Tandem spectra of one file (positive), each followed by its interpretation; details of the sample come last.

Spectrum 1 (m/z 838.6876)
838.6938=100 C53H92NO6+ precursor
821.6679=4 C53H89O6+
791.5544=1
779.6210=1 C50H83O6+
761.5043=2
623.5168=1
621.4855=2 C41H65O4+
599.5005=4 C39H67O4+
595.4700=2 C39H63O4+
593.5090=3
567.4479=1
565.4802=24 C35H65O5+
551.5043=7 C35H67O4+
541.4206=1
539.4114=1 C35H55O4+
523.4675=1
517.4286=1
493.4238=15 C31H57O4+
Likely formula C53H88O6 ([M+NH4]+, ion C53H92NO6+). Estimated probability 0.95. It comes off at 9.5 min.

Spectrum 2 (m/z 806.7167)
789.6772=6
789.6477=5
771.6380=2
747.4923=3
702.6074=7
623.5078=2
603.5323=9 C39H71O4+
577.5182=41 C37H69O4+
576.5186=2
575.5018=100 C37H67O4+
549.4867=54 C35H65O4+
547.4728=9 C35H63O4+
533.4267=6
523.4617=6
521.4610=15
495.4436=32 C31H59O4+
184.0739=15 C9H12O4+•
88.1123=7
Likely formula C50H92O6 ([M+NH4]+, ion C50H96NO6+). Estimated probability 0.95. It comes off at 9.3 min.

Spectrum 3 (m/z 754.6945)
752.2020=3
737.6298=2
737.5887=2
719.5952=2
695.4674=3
571.4612=3
558.0922=2
551.5571=2
551.5023=100 C35H67O4+
550.4958=2
536.5114=2
523.4727=77 C33H63O4+
495.4372=4
495.4187=4
481.3865=4
476.3795=2
109.1048=1
88.1136=44
Level 4: C46H92NO6+. It comes off at 9.2 min.

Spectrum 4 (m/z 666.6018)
666.6016=21 C41H80NO5+ precursor
649.5963=3
649.5748=3
648.6340=6
648.5884=1
631.5643=100 C41H75O4+
630.6606=1
630.6231=3
393.3372=2
369.3366=2
367.3215=18 C23H43O3+
365.3081=2
341.3112=4
339.2888=14 C21H39O3+
337.2776=1
293.2905=1
264.2702=2
Ion formula C41H80NO5+; adduct and structure open. Estimated probability 1.00. It comes off at 8.5 min.

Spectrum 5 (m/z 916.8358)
916.8248=100 C58H110NO6+ precursor
899.7684=6
898.8724=1
881.7565=1
877.7281=5
856.7404=1
643.5294=1
617.5211=1
615.5012=1
612.6003=2
605.5463=31 C39H73O4+
603.5334=4 C39H71O4+
601.5269=1
599.5117=1
597.4923=1
577.5249=1
575.5048=1
88.1131=17
Ion formula C58H110NO6+; adduct and structure open. Estimated probability 0.95. It comes off at 10.2 min.

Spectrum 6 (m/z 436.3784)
436.3761=49 C27H50NO3+ precursor
419.3521=100 C27H47O3+
391.2828=13
353.2452=5
279.1576=5
167.0710=25 C9H11O3+
167.0411=3
149.0590=51 C9H9O2+
149.0230=9
121.0654=6 C8H9O+
113.1326=1
107.0489=42 C7H7O+
Ion formula C27H50NO3+; adduct and structure open. Another ion of the same compound would help confirm this. Estimated probability 0.94. It comes off at 8.2 min.

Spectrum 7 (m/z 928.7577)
925.7555=3
911.7755=7
911.7330=21 C57H99O8+
893.7642=4
893.7212=21 C57H97O7+
875.7178=5 C57H95O6+
868.5745=4
863.5809=4
657.5088=3
655.4878=3
637.5060=3
631.4919=72 C39H67O6+
629.4772=100 C39H65O6+
605.4809=4 C37H65O6+
603.5259=8
601.5201=62 C39H69O4+
575.5062=15
293.2098=19 C18H29O3+
Likely formula C57H98O8 ([M+NH4]+, ion C57H102NO8+). Estimated probability 0.93. It comes off at 8.7 min.

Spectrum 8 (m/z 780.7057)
763.6486=7
763.5880=1
745.6232=11
721.4852=10
627.5399=2
597.4826=14
577.5189=53 C37H69O4+
551.5009=3
549.4849=100 C35H65O4+
523.4703=7 C33H63O4+
521.4626=10
509.4216=2
507.4037=4
495.4419=3
493.4182=2
475.3376=3
184.0752=2
88.1131=10
Likely formula C48H90O6 ([M+NH4]+, ion C48H94NO6+). Class: Glycerolipids. Estimated probability 0.94. It comes off at 9.2 min.

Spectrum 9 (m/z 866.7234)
866.7200=100 C53H97NNaO6+ precursor
849.6978=3 C53H94NaO6+
849.6702=2
623.5154=3 C37H69NO6+•
621.4768=2
599.5081=2
593.4619=3
579.5331=3
577.5176=11
575.4963=2
565.4819=2
551.5031=5
549.4800=3
545.4590=2 C35H61O4+
523.4788=2 C36H61NO+•
521.4610=10
519.4296=2
313.2789=1
Ion formula C53H97NNaO6+; adduct and structure open. Another ion of the same compound would help confirm this. Estimated probability 0.94. It comes off at 9.8 min.

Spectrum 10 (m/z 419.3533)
419.3539=55 C27H47O3+ precursor
402.3230=7
384.3348=4
276.0799=7
235.1139=7
167.0703=32 C9H11O3+
167.0320=6
149.0601=58 C9H9O2+
149.0240=39
127.1477=6 C9H19+
121.0662=17
107.0779=2
107.0485=100 C7H7O+
88.1125=3
85.1024=8
77.0403=2
71.0897=7
57.0728=8
Ion formula C27H47O3+; adduct and structure open. Possibly formed in the source. Estimated probability 1.00. It comes off at 8.2 min.

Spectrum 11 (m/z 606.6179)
606.6171=100 C40H80NO2+ precursor
588.6078=31 C40H78NO+
588.5579=2
440.3728=1
340.3702=2
340.3559=5 C22H46NO+
340.3368=1
284.3087=1
284.2875=3
266.3143=1
266.2831=19 C18H36N+
95.1003=1
Ion formula C40H80NO2+; adduct and structure open. Estimated probability 1.00. It comes off at 8.6 min.

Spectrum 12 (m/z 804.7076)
804.7076=100 C50H94NO6+ precursor
787.6797=5 C50H91O6+
601.5212=3 C39H69O4+
587.5018=3 C38H67O4+
575.5034=5 C37H67O4+
573.4858=4 C37H65O4+
561.4863=8 C36H65O4+
559.4710=8 C36H63O4+
547.4719=8 C35H63O4+
545.4518=13
533.4556=8 C34H61O4+
531.4380=6 C34H59O4+
522.5235=4 C34H68NO2+
521.4543=3 C33H61O4+
519.4438=4 C33H59O4+
509.4552=7 C32H61O4+
507.4383=18 C32H59O4+
505.4211=5
Ion formula C50H94NO6+; adduct and structure open. Estimated probability 0.98. It comes off at 9.8 min.

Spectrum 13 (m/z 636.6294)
636.6260=29 C41H82NO3+ precursor
618.6185=100 C41H80NO2+
600.6085=10 C41H78NO+
588.6106=3
354.3702=1
282.2795=4 C18H36NO+
268.2610=1
264.2683=32 C18H34N+
252.2694=2
250.2519=12 C17H32N+
238.2489=1
236.2377=2
Cer 41:1;O2, C41H81NO3, [M+H]+; ceramide by its class-specific fragments. It comes off at 8.7 min.

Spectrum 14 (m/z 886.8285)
869.7599=51
868.8434=23
851.7527=8
627.5347=10
615.5341=8 C40H71O4+
613.5190=29
612.6069=3
603.5352=7 C39H71O4+
601.5177=49 C39H69O4+
599.5040=58
591.5330=26 C38H71O4+
589.5193=100 C38H69O4+
587.5047=62 C38H67O4+
577.5169=7 C37H69O4+
575.5000=17 C37H67O4+
573.4874=9 C37H65O4+
563.5008=19 C36H67O4+
561.4894=3
Best formula C57H104O5 as [M+NH4]+; not identified further. It comes off at 10.3 min.

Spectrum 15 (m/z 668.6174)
651.5959=5 C41H79O5+
650.6426=45
633.5826=100 C41H77O4+
632.6376=6
563.5082=3
535.4701=2
451.3856=3
409.3326=5
395.3082=3
383.3218=3
369.3372=23 C23H45O3+
369.3043=2
368.3842=2
339.2899=20 C21H39O3+
318.2948=2
300.2857=2
282.2855=2
264.2711=3
[M+NH4]+ of DG 18:1_20:0, C41H78O5 (rule-based lipid annotation). It comes off at 8.6 min.

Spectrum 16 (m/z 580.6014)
580.6013=100 C38H78NO2+ precursor
563.5737=2 C38H75O2+
563.5518=2
562.5934=33 C38H76NO+
312.3270=9 C20H42NO+
286.3108=3 C18H40NO+
268.3009=26 C18H38N+
Likely formula C38H77NO2 ([M+H]+, ion C38H78NO2+). Estimated probability 0.99. It comes off at 8.5 min.
Possible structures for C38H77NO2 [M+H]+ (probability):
- N-[(2S,3R)-3-hydroxyoctadecan-2-yl]icosanamide, CCCCCCCCCCCCCCCCCCCC(=O)NC(C)C(O)CCCCCCCCCCCCCCC: 29%
- N-(1-hydroxyoctadecan-2-yl)icosanamide, CCCCCCCCCCCCCCCCCCCC(=O)NC(CO)CCCCCCCCCCCCCCCC: 10%
- not listed: 61%

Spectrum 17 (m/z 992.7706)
992.7714=100 C65H102NO6+ precursor
989.5640=2
975.7177=2
975.6185=1
918.7202=2
874.7119=2 C60H92NO3+
695.5213=1 C44H71O6+
671.5120=4 C41H69NO6+•
671.4801=1
647.5815=2
647.5010=15 C43H67O4+
645.5089=1 C40H69O6+
600.5222=1 C35H70NO6+
573.5005=1 C41H65O+
573.4738=2 C36H63NO4+•
541.4607=1
263.2234=1 C14H31O4+
203.1822=3
Ion formula C65H102NO6+; adduct and structure open. Estimated probability 1.00. It comes off at 9.9 min.

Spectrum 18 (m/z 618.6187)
618.6189=100 C41H80NO2+ precursor
616.6582=1
600.6070=8 C41H78NO+
588.6105=2 C40H78NO+
354.3749=1
282.2784=4 C18H36NO+
268.2600=1
264.2683=31 C18H34N+
252.2672=3 C17H34N+
250.2520=10 C17H32N+
238.2540=1
236.2355=1
Ion formula C41H80NO2+; adduct and structure open. Estimated probability 1.00. It comes off at 8.7 min.

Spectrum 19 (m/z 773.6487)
773.6472=100 C44H90N2O6P+ precursor
755.6860=1
755.6348=10
712.5916=2
632.6348=39 C42H82NO2+
614.6291=9
614.5897=2 C41H76NO2+
519.4333=1
517.3766=1
392.3929=1
392.3663=1
264.2646=1
184.0727=17 C5H15NO4P+
Ion formula C44H90N2O6P+; adduct and structure open. Class: Organic phosphoric acids and derivatives. Estimated probability 1.00. It comes off at 8.3 min.

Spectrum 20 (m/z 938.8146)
921.7476=33
903.7377=5
900.7335=4
900.6866=4
665.5416=3
639.4980=5 C41H67O5+
629.5511=12 C41H73O4+
627.5325=33 C41H71O4+
625.5237=17 C41H69O4+
623.4952=6
617.5234=4
603.5374=57 C39H71O4+
601.5168=9 C39H69O4+
577.5175=19 C37H69O4+
575.4985=6
549.4849=100 C35H65O4+
339.2874=3
88.1131=20
Ion formula C60H108NO6+; adduct and structure open. Estimated probability 0.98. It comes off at 9.9 min.

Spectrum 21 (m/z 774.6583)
774.6618=100 C48H88NO6+ precursor
757.6376=3 C48H85O6+
756.7515=4
756.7242=22
601.5332=3
573.4883=27 C37H65O4+
551.4818=3
547.4799=2
503.4306=2 C29H59O6+
503.4052=4
502.4973=2 C34H64NO+
501.3947=5 C32H53O4+
479.4074=5 C30H55O4+
477.4107=2
477.3876=5
453.3903=2
264.2695=4 C18H34N+
184.0732=4
triacylglycerol; TG 45:4; C48H84O6; [M+NH4]+. Only the total of carbons and double bonds is known. It comes off at 9.3 min.

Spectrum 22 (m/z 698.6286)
698.6204=100
565.5208=6 C36H69O4+
551.5083=4
537.4885=14 C34H65O4+
523.4724=8 C33H63O4+
509.4734=4
509.4450=4
481.4335=5
467.4146=4
453.3952=10 C28H53O4+
439.3792=16 C27H51O4+
425.3634=31 C26H49O4+
411.3593=3
411.3436=4
397.3235=2
371.3587=7
370.3553=11
369.3535=4 C27H45+
Lipid: TG 39:0 (C42H80O6, [M+NH4]+). It comes off at 9.3 min.

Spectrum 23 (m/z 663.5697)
663.5670=100 C45H75O3+ precursor
607.3984=6
576.4464=4
551.3358=7
495.2671=8
439.2116=1
439.1978=2
369.3533=45 C27H45+
295.2258=19 C18H31O3+
277.2231=7
273.2581=2 C20H33+
233.2292=3
189.1599=1
175.1426=1
161.1337=2 C12H17+
149.1352=1
147.1145=1
121.1010=2 C9H13+
Likely formula C45H74O3 ([M+H]+, ion C45H75O3+). Estimated probability 0.93. It comes off at 9.4 min.

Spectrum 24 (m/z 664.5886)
664.5853=65 C41H78NO5+ precursor
647.5616=15 C41H75O5+
646.6188=22
629.5479=100 C41H73O4+
628.6282=1
628.5992=4
616.6102=1
608.3974=1
367.3210=8 C23H43O3+
365.3060=10 C23H41O3+
363.2963=1
341.3043=2
339.2905=25 C21H39O3+
337.2731=5 C21H37O3+
264.2686=6 C18H34N+
252.2765=1
DG 38:3, C41H74O5, [M+NH4]+; diacylglycerol by its class-specific fragments. It comes off at 8.2 min.

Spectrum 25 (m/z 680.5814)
680.5818=100 C41H78NO6+ precursor
663.5670=2
663.4539=9
607.3871=3
575.5062=32
551.3305=2
547.4754=1
521.4563=8 C33H61O4+
495.2658=2
435.3417=2
409.3329=3 C25H45O4+
407.3166=33 C25H43O4+
383.3168=23 C23H43O4+
381.3008=2 C23H41O4+
369.3567=1
313.2762=1
263.2386=2 C18H31O+
239.2358=1
Ion formula C41H78NO6+; adduct and structure open. Class: Glycerolipids. Estimated probability 0.97. It comes off at 8.6 min.

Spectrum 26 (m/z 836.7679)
819.7055=13
605.5475=9 C39H73O4+
579.5184=10
578.5325=3
577.5175=100 C37H69O4+
575.5082=4
563.4669=13
551.5010=93 C35H67O4+
549.4887=51 C35H65O4+
537.4658=4
523.4706=45 C33H63O4+
521.4529=4 C33H61O4+
313.2761=8
88.1138=31
Ion formula C52H102NO6+; adduct and structure open. Estimated probability 0.99. It comes off at 9.8 min.

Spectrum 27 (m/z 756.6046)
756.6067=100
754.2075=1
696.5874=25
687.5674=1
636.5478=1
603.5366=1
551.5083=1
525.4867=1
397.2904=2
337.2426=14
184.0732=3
No confident match or formula. It comes off at 9.3 min.

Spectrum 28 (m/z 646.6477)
646.6486=100 C43H84NO2+ precursor
644.5809=2
628.6371=11 C43H82NO+
616.6382=3 C42H82NO+
382.4153=1
370.3517=8
369.3526=6
368.3857=1
368.3424=1
296.2971=3
292.3013=4 C20H38N+
282.2801=2 C18H36NO+
278.2825=22 C19H36N+
277.2152=1 C18H29O2+
266.2845=2 C18H36N+
264.2669=20 C18H34N+
252.2659=2
161.1354=1
Ion formula C43H84NO2+; adduct and structure open. Estimated probability 0.99. It comes off at 9.1 min.

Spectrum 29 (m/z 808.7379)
806.1472=1
791.6716=6
749.5164=1
625.5114=3
577.5174=100 C37H69O4+
563.4485=1
551.5031=15 C35H67O4+
549.4865=29 C35H65O4+
535.4364=5
523.4701=15 C33H63O4+
521.4587=7 C33H61O4+
509.4190=1
495.4409=2
184.0730=3
88.1126=17
Ion formula C50H98NO6+; adduct and structure open. Estimated probability 0.96. It comes off at 9.5 min.

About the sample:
Organism or sample type: Homo sapiens
Material: plasma
Title: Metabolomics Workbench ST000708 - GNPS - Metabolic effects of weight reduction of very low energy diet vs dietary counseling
Keywords: Metabolomics Workbench, ST000708, MS analysis
